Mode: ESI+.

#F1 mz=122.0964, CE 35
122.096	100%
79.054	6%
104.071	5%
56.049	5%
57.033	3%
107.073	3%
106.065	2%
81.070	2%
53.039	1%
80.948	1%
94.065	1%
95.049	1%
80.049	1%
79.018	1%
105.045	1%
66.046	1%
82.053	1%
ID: Ion C8H12N+, likely [M+H]+ of C8H11N; structure open. Confidence 0.91. Observed at 486 s.
Peak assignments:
  53.039 = C4H5+ (loss of C4H7N)
  56.049 = C3H6N+ (loss of C5H6)
  79.054 = C6H7+ (loss of C2H5N)
  80.049 = C5H6N+ (loss of C3H6)
  81.070 = C6H9+ (loss of C2H3N)
  94.065 = C6H8N+ (loss of C2H4)
  106.065 = C7H8N+ (loss of CH4)
  107.073 = C7H9N+•
  122.096 = C8H12N+ precursor
Ranked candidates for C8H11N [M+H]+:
  2,4,6-Trimethylpyridine, Cc1cc(C)nc(C)c1 (17%)
  3,5-Xylidine, Cc1cc(C)cc(N)c1 (14%)
  2-ethyl-6-methylpyridine, CCc1cccc(C)n1 (4%)
  3,4,5-Trimethylpyridine, Cc1cncc(C)c1C (3%)
  something else (62%)

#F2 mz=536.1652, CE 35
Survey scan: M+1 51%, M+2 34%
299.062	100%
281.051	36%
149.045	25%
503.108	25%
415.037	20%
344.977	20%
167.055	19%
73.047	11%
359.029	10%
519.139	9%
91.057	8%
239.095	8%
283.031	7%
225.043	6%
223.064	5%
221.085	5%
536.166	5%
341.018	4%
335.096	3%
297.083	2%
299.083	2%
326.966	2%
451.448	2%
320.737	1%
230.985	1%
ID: No confident match or formula. Observed at 486 s.

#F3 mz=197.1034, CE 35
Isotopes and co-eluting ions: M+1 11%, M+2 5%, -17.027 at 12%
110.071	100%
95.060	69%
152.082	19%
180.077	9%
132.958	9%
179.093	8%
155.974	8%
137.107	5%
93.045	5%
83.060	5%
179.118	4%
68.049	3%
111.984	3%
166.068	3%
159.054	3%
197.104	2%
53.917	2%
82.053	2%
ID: Ion C8H13N4O2+, likely [M+H]+ of C8H12N4O2; structure open. Class: Carboxylic acids and derivatives. Confidence 0.88. Observed at 486 s.
Peak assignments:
  83.060 = C4H7N2+
  93.045 = C5H5N2+
  95.060 = C5H7N2+
  110.071 = C5H8N3+ (loss of C3H5NO2)
  152.082 = C7H10N3O+ (loss of CH3NO)
  179.093 = C8H11N4O+ (loss of H2O)
  180.077 = C8H10N3O2+ (loss of NH3)
  197.104 = C8H13N4O2+ precursor
Ranked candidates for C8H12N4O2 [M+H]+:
  2-acetamido-3-(1H-imidazol-5-yl)propanamide, CC(=O)NC(Cc1cnc[nH]1)C(N)=O (43%)
  N-acetyl-2-amino-3-(1H-imidazol-5-yl)propanamide, CC(=O)NC(=O)C(N)Cc1cnc[nH]1 (32%)
  something else (25%)

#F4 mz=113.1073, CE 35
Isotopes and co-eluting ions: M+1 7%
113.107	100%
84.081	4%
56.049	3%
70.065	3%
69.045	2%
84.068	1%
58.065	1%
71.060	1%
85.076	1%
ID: Level 2: 1,4-Diazabicyclo[2.2.2]octane | C6H12N2 | [M+H]+ | C1CN2CCN1CC2. Compound class: Diazinanes. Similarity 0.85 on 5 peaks. Observed at 487 s.
Peak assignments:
  56.049 = C3H6N+ (loss of C3H7N)
  58.065 = C3H8N+ (loss of C3H5N)
  70.065 = C4H8N+ (loss of C2H5N)
  84.081 = C5H10N+ (loss of CH3N)
  113.107 = C6H13N2+ precursor

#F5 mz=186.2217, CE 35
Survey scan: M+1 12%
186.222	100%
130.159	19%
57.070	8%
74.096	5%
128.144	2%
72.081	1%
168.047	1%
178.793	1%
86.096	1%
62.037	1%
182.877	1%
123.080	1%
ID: Composition C12H28N+; not identified further. Class: Organonitrogen compounds. Confidence 1.00. Observed at 488 s.
Peak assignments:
  57.070 = C4H9+
  72.081 = C4H10N+
  74.096 = C4H12N+
  128.144 = C8H18N+ (loss of C4H10)
  130.159 = C8H20N+ (loss of C4H8)
  186.222 = C12H28N+ precursor

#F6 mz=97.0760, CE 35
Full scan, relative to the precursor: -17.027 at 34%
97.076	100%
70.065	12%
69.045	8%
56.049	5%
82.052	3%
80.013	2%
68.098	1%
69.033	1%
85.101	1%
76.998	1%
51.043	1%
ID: Composition C5H9N2+; not identified further. Confidence 1.00. Observed at 488 s.
Peak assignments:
  56.049 = C3H6N+ (loss of C2H3N)
  69.045 = C3H5N2+ (loss of C2H4)
  70.065 = C4H8N+ (loss of HCN)
  97.076 = C5H9N2+ precursor

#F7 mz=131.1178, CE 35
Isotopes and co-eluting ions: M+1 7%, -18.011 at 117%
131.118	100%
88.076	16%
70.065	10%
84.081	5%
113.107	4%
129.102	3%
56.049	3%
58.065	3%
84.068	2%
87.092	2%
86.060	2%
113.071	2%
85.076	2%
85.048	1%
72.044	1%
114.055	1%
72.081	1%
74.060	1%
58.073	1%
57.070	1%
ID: C6H14N2O, [M+H]+: 1-Piperazineethanol or an isomer (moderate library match). OCCN1CCNCC1. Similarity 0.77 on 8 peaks. Observed at 489 s.
Peak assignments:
  56.049 = C3H6N+ (loss of C3H9NO)
  58.065 = C3H8N+ (loss of C3H7NO)
  70.065 = C4H8N+ (loss of C2H7NO)
  84.081 = C5H10N+ (loss of CH5NO)
  88.076 = C4H10NO+ (loss of C2H5N)
  113.107 = C6H13N2+ (loss of H2O)
  131.118 = C6H15N2O+ precursor

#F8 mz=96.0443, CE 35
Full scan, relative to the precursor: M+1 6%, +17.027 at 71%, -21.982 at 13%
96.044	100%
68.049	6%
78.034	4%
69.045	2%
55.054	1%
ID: Composition C5H6NO+; not identified further. Possibly formed in the source. Confidence 1.00. Observed at 489 s.
Peak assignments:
  68.049 = C4H6N+ (loss of CO)
  78.034 = C5H4N+ (loss of H2O)
  96.044 = C5H6NO+ precursor

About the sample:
Species: Homo sapiens
Instrument: Thermo Orbitrap Fusion Lumos Tribrid
Clinical group: leukemia
Method: HILIC positive mode
Material: pre-infusion CD19 CAR-T cells
Sample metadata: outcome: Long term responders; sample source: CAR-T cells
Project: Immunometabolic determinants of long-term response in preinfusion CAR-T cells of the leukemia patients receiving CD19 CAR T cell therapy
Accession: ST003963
